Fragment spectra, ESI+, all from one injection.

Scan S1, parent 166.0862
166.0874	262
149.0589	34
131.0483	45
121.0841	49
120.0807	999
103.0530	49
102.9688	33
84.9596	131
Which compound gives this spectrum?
Best structure, with high confidence: Phenylalanine, NC(Cc1ccccc1)C(=O)O (C9H11NO2, [M+H]+). Class: Carboxylic acids and derivatives. (p = 0.91). It comes off at 1.0 min.
Structure candidates for C9H11NO2 [M+H]+, most likely first: Phenylalanine, NC(Cc1ccccc1)C(=O)O 0.91 | not listed 0.09

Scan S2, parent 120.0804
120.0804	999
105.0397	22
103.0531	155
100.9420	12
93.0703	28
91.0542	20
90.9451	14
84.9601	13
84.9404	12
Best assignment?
The ion is C8H10N+. Possibly formed in the source. (p = 1.00). It comes off at 1.0 min.

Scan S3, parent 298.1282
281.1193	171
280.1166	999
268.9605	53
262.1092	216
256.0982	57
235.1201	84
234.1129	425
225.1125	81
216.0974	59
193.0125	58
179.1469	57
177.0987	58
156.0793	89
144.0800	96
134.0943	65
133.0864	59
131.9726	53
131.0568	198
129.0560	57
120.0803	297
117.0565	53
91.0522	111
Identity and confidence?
Ion C14H20NO6+, likely [M+H]+ of C14H19NO6; structure open. (p = 0.91). It comes off at 2.1 min.

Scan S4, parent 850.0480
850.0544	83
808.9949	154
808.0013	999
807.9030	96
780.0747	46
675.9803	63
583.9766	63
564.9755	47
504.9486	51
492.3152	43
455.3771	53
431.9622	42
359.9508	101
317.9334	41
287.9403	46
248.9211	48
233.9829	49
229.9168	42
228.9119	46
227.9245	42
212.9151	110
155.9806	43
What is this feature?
Not annotated. It comes off at 2.1 min.

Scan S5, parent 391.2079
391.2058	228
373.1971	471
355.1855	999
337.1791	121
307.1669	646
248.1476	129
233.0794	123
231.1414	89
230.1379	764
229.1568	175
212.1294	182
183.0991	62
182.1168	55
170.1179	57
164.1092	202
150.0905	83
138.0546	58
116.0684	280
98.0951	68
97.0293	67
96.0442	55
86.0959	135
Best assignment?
Ion C17H31N2O8+, likely [M+H]+ of C17H30N2O8; structure open. (p = 0.95). It comes off at 2.6 min.
Structure candidates for C17H30N2O8 [M+H]+, most likely first: CC(C)CC(NCC(=O)C(O)C(O)C(O)CO)C(=O)N1CCCC1C(=O)O (in silico) 0.15 | not listed 0.85

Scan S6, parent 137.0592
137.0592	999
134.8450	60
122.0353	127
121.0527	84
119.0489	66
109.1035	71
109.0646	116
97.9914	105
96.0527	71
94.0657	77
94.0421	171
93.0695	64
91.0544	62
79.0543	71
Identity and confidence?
The ion is C8H9O2+. Possibly formed in the source. (p = 0.94). It comes off at 2.8 min.

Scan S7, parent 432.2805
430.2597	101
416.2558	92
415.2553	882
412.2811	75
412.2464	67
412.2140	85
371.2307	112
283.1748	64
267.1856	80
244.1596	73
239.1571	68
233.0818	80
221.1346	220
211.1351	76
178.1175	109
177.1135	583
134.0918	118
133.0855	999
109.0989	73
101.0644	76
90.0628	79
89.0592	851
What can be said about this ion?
The ion is C18H42NO10+. (p = 1.00). It comes off at 2.8 min.

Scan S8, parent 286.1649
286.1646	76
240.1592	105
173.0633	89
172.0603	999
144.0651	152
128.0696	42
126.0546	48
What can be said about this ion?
Ion C14H24NO5+, likely [M+H]+ of C14H23NO5; structure open. (p = 0.97). It comes off at 2.8 min.

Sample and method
Source: Homo sapiens
Instrument: maXis
Clinical group: vaginal birth
Extract: 90% EtOH
Treatment: antibiotic use within <1 month
Material: stool
Study: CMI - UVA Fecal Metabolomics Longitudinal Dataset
